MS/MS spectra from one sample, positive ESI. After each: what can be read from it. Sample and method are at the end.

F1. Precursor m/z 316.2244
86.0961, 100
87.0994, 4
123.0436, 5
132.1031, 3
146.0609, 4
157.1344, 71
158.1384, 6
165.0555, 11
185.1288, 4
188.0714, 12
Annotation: C15H30N3O4+; most likely C15H29N3O4 as [M+H]+. No structure assigned. RT 3.0 min.
Assigned peaks: m/z 86.0961 C5H12N+; m/z 123.0436 C7H7O2+; m/z 157.1344 C8H17N2O+; m/z 165.0555 C9H9O3+
Possible structures for C15H29N3O4 [M+H]+ (probability): Ala-Ile-Ile, CCC(C)C(NC(=O)C(NC(=O)C(C)N)C(C)CC)C(=O)O: 8%; Ala-Ile-Leu, CCC(C)C(NC(=O)C(C)N)C(=O)NC(CC(C)C)C(=O)O: 6%; Ala-Leu-Ile, CCC(C)C(NC(=O)C(CC(C)C)NC(=O)C(C)N)C(=O)O: 5%; Ala-Leu-Leu, CC(C)CC(NC(=O)C(CC(C)C)NC(=O)C(C)N)C(=O)O: 3%; something else: 78%

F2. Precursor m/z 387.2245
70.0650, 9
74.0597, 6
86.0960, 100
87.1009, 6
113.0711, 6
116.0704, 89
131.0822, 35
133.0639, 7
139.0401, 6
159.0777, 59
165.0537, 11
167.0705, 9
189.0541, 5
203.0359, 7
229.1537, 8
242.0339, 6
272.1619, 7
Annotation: C17H31N4O6+; most likely C17H30N4O6 as [M+H]+. No structure assigned. Class: Polypeptides. RT 2.5 min.
Assigned peaks: m/z 70.0650 C4H8N+; m/z 74.0597 C3H8NO+; m/z 86.0960 C5H12N+; m/z 113.0711 C5H9N2O+; m/z 116.0704 C5H10NO2+; m/z 131.0822 C5H11N2O2+; m/z 139.0401 C7H7O3+; m/z 165.0537 C7H7N3O2+•; m/z 167.0705 C9H11O3+; m/z 189.0541 C11H9O3+

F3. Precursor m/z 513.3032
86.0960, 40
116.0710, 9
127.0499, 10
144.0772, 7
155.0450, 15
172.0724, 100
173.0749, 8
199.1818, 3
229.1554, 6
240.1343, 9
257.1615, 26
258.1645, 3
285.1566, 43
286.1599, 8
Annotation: C23H41N6O7+; most likely C23H40N6O7 as [M+H]+. No structure assigned. Class: Polypeptides. RT 3.2 min.
Assigned peaks: m/z 86.0960 C5H12N+; m/z 116.0710 C5H10NO2+; m/z 127.0499 C5H7N2O2+; m/z 144.0772 C5H10N3O2+; m/z 155.0450 C6H7N2O3+; m/z 172.0724 C6H10N3O3+; m/z 229.1554 C11H21N2O3+; m/z 240.1343 C11H18N3O3+; m/z 257.1615 C11H21N4O3+; m/z 285.1566 C12H21N4O4+

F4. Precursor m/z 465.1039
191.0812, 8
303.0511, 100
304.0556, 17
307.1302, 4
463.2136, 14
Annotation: The ion is C21H21O12+. Class: Flavonoids. RT 3.3 min.
Assigned peaks: m/z 303.0511 C15H11O7+

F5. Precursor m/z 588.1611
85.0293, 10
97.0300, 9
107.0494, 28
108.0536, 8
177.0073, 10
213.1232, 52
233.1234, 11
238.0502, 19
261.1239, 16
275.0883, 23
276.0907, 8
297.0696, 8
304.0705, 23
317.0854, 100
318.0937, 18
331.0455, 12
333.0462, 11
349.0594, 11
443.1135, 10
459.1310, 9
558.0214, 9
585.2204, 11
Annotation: No confident match or formula. RT 3.5 min.

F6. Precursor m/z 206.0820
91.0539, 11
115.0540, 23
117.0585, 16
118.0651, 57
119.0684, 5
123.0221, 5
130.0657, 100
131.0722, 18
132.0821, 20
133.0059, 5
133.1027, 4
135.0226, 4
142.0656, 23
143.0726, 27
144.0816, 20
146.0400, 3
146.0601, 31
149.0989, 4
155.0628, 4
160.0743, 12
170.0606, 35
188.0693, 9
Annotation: [M+H]+, C11H11NO3, O=C(O)C(O)Cc1c[nH]c2ccccc12, Indolelactic acid [level 2] Isomers are not excluded. Compound class: Indoles and derivatives. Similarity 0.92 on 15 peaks. RT 3.1 min.
Assigned peaks: m/z 91.0539 C7H7+; m/z 115.0540 C9H7+; m/z 118.0651 C8H8N+ (*c1c[nH]c2ccccc12); m/z 130.0657 C9H8N+ indolylmethyl (quinolinium); m/z 131.0722 C9H9N+•; m/z 142.0656 C10H8N+; m/z 143.0726 C10H9N+•; m/z 144.0816 C10H10N+; m/z 146.0601 C9H8NO+; m/z 170.0606 C11H8NO+

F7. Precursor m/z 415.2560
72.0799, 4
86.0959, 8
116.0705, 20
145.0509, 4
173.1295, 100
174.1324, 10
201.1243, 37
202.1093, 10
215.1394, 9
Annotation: C19H35N4O6+; most likely C19H34N4O6 as [M+H]+. No structure assigned. RT 3.0 min.
Assigned peaks: m/z 86.0959 C5H12N+; m/z 116.0705 C5H10NO2+; m/z 173.1295 C8H17N2O2+; m/z 201.1243 C9H17N2O3+; m/z 202.1093 C12H14N2O+•; m/z 215.1394 C10H19N2O3+
Possible structures for C19H34N4O6 [M+H]+ (probability): CC(C)CC(NC(=O)C(N)CO)C(=O)NC(C(=O)N1CCCC1C(=O)O)C(C)C (in silico): 6%; CCC(C)C(NC(=O)C(N)CO)C(=O)NC(C(=O)N1CCCC1C(=O)O)C(C)C (in silico): 5%; something else: 89%

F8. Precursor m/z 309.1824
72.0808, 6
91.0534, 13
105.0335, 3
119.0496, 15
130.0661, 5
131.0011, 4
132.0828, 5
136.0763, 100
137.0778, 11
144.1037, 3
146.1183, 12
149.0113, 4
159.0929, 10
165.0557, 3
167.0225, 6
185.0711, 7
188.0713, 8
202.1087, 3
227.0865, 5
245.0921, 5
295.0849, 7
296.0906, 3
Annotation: C16H25N2O4+; most likely C16H24N2O4 as [M+H]+. No structure assigned. Class: Carboxylic acids and derivatives. RT 3.2 min.
Assigned peaks: m/z 72.0808 C4H10N+; m/z 91.0534 C7H7+; m/z 119.0496 C8H7O+; m/z 130.0661 C9H8N+; m/z 136.0763 C8H10NO+; m/z 146.1183 C7H16NO2+

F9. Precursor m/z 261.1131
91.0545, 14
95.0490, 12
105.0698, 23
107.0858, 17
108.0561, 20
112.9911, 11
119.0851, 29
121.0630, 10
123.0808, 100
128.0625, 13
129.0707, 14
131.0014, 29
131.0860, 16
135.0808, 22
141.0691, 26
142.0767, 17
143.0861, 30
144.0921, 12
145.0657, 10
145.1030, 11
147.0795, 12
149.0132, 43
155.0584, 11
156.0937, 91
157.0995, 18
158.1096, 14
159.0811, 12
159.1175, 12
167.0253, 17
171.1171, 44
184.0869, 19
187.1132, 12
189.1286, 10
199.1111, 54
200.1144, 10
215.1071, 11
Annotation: The ion is C15H17O4+. RT 2.8 min.
Assigned peaks: m/z 91.0545 C7H7+; m/z 95.0490 C6H7O+; m/z 105.0698 C8H9+; m/z 107.0858 C8H11+; m/z 108.0561 C7H8O+•; m/z 119.0851 C9H11+; m/z 123.0808 C8H11O+; m/z 128.0625 C10H8+•; m/z 129.0707 C10H9+; m/z 131.0860 C10H11+; m/z 135.0808 C9H11O+; m/z 141.0691 C11H9+; m/z 143.0861 C11H11+; m/z 145.0657 C10H9O+; m/z 156.0937 C12H12+•; m/z 158.1096 C12H14+•; m/z 159.0811 C11H11O+; m/z 159.1175 C12H15+; m/z 171.1171 C13H15+; m/z 199.1111 C14H15O+; m/z 215.1071 C14H15O2+

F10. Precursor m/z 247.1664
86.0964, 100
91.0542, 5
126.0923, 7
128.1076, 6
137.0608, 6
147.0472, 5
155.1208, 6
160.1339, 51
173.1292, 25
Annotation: C11H23N2O4+; most likely C11H22N2O4 as [M+H]+. No structure assigned. Class: Carboxylic acids and derivatives. RT 2.9 min.
Assigned peaks: m/z 86.0964 C5H12N+; m/z 91.0542 C7H7+; m/z 126.0923 C7H12NO+; m/z 128.1076 C7H14NO+; m/z 137.0608 C8H9O2+; m/z 160.1339 C8H18NO2+; m/z 173.1292 C8H17N2O2+
Possible structures for C11H22N2O4 [M+H]+ (probability): CCOC(=O)C(NC(=O)C(N)CO)C(C)CC (in silico): 19%; something else: 81%

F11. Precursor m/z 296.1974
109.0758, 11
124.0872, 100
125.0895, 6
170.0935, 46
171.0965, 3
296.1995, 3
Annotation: C15H26N3O3+; most likely C15H25N3O3 as [M+H]+. No structure assigned. Class: Carboxylic acids and derivatives. RT 3.5 min.
Assigned peaks: m/z 109.0758 C6H9N2+; m/z 124.0872 C6H10N3+; m/z 296.1995 precursor
Possible structures for C15H25N3O3 [M+H]+ (probability): CCCCCCCC(=O)NC(Cc1cncn1C)C(=O)O (in silico): 11%; CCCCCCCC(=O)NC(Cc1cn(C)cn1)C(=O)O (in silico): 5%; something else: 84%

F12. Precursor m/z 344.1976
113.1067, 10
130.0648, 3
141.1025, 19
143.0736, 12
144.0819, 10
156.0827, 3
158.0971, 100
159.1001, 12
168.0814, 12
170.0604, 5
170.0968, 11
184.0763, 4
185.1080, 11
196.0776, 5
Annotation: C19H26N3O3+; most likely C19H25N3O3 as [M+H]+. No structure assigned. RT 3.6 min.
Assigned peaks: m/z 113.1067 C6H13N2+; m/z 141.1025 C7H13N2O+; m/z 143.0736 C10H9N+•; m/z 144.0819 C10H10N+; m/z 158.0971 C11H12N+; m/z 168.0814 C12H10N+; m/z 170.0604 C11H8NO+; m/z 170.0968 C12H12N+; m/z 184.0763 C12H10NO+; m/z 185.1080 C12H13N2+
Possible structures for C19H25N3O3 [M+H]+ (probability): CC(C)CC(NC(=O)C1Cc2c([nH]c3ccccc23)C(C)N1)C(=O)O (in silico): 8%; CCC(C)C(NC(=O)C1Cc2c([nH]c3ccccc23)C(C)N1)C(=O)O (in silico): 5%; something else: 87%

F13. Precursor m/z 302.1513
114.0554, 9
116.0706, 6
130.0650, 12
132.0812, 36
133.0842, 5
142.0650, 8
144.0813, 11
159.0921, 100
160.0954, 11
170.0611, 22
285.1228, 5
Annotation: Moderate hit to trp-pro, NC(Cc1c[nH]c2ccccc12)C(=O)N1CCCC1C(=O)O; C16H19N3O3 as [M+H]+. The formula is firmer than the structure. Belongs to Carboxylic acids and derivatives. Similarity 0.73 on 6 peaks. RT 2.8 min.
Assigned peaks: m/z 132.0812 C9H10N+; m/z 144.0813 C10H10N+; m/z 159.0921 C10H11N2+; m/z 170.0611 C11H8NO+; m/z 285.1228 C16H17N2O3+

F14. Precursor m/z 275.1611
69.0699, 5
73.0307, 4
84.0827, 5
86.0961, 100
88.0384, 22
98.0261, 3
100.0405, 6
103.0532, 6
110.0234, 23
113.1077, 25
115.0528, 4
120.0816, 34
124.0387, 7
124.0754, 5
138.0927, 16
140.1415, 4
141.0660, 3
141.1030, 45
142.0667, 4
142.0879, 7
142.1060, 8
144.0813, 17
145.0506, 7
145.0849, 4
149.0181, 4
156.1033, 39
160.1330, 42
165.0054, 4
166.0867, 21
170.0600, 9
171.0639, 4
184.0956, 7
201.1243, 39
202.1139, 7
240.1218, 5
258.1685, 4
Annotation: C12H23N2O5+; most likely C12H22N2O5 as [M+H]+. No structure assigned. Class: Carboxylic acids and derivatives. RT 3.0 min.
Assigned peaks: m/z 69.0699 C5H9+; m/z 86.0961 C5H12N+; m/z 88.0384 C3H6NO2+; m/z 110.0234 C5H4NO2+; m/z 113.1077 C6H13N2+; m/z 120.0816 C8H10N+; m/z 124.0387 C6H6NO2+; m/z 124.0754 C7H10NO+; m/z 141.1030 C7H13N2O+; m/z 144.0813 C10H10N+; m/z 145.0506 C6H9O4+; m/z 160.1330 C8H18NO2+; m/z 166.0867 C9H12NO2+; m/z 201.1243 C9H17N2O3+
Possible structures for C12H22N2O5 [M+H]+ (probability): CCOC(=O)C(CC(C)C)NC(=O)C(N)CC(=O)O (in silico): 21%; something else: 79%

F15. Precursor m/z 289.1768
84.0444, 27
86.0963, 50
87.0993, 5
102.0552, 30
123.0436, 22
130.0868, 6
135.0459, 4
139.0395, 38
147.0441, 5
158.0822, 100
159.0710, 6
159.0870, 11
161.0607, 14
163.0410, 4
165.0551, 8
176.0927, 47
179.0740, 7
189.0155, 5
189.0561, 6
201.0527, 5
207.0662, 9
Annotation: C13H25N2O5+; most likely C13H24N2O5 as [M+H]+. No structure assigned. Class: Carboxylic acids and derivatives. RT 2.7 min.
Assigned peaks: m/z 84.0444 C4H6NO+; m/z 86.0963 C5H12N+; m/z 102.0552 C4H8NO2+; m/z 123.0436 C7H7O2+; m/z 130.0868 C6H12NO2+; m/z 139.0395 C7H7O3+; m/z 147.0441 C9H7O2+; m/z 158.0822 C7H12NO3+; m/z 161.0607 C10H9O2+; m/z 176.0927 C7H14NO4+
Possible structures for C13H24N2O5 [M+H]+ (probability): CCOC(=O)C(CCC(=O)O)NC(=O)C(N)C(C)CC (in silico): 13%; something else: 87%

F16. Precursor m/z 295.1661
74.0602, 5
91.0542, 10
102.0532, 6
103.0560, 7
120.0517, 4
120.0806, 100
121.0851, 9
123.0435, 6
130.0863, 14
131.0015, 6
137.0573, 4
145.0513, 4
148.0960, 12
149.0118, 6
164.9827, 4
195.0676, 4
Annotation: C15H23N2O4+; most likely C15H22N2O4 as [M+H]+. No structure assigned. Class: Carboxylic acids and derivatives. RT 2.9 min.
Assigned peaks: m/z 74.0602 C3H8NO+; m/z 91.0542 C7H7+; m/z 120.0806 C8H10N+; m/z 123.0435 C7H7O2+; m/z 130.0863 C6H12NO2+; m/z 148.0960 C6H14NO3+
Possible structures for C15H22N2O4 [M+H]+ (probability): CC(C)C(NC(=O)C(O)C(N)Cc1ccccc1)C(=O)O: 19%; something else: 81%

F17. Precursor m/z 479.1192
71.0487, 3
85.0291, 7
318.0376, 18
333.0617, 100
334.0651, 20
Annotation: The ion is C22H23O12+. Class: Flavonoids. RT 3.5 min.
Assigned peaks: m/z 85.0291 C4H5O2+; m/z 318.0376 C15H10O8+•; m/z 333.0617 C16H13O8+

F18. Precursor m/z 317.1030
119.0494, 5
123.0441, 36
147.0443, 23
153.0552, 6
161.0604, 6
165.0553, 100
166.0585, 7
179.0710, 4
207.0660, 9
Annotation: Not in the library, but it fragments like 3`,4,4`,5,7-Pentahydroxyflavan (Oc1cc(O)c2c(c1)OC(c1ccc(O)c(O)c1)CC2O) offset by +26.0157 = +C2H2. So [M+H]+ of C17H16O6. Most simply C2H2 more (two carbons and a double bond), position undetermined. The scaffold is a hypothesis. RT 2.5 min.
Assigned peaks: m/z 119.0494 C8H7O+; m/z 123.0441 C7H7O2+; m/z 147.0443 C9H7O2+; m/z 153.0552 C8H9O3+; m/z 161.0604 C10H9O2+; m/z 165.0553 C9H9O3+; m/z 179.0710 C10H11O3+; m/z 207.0660 C11H11O4+

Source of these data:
Organism: Malus domestica
Instrument: maXis
Material: apple cider
Extract: ethanol-water (9:1)
Strain: Granny
Method: maXis Impact HD, C18, positive
Repository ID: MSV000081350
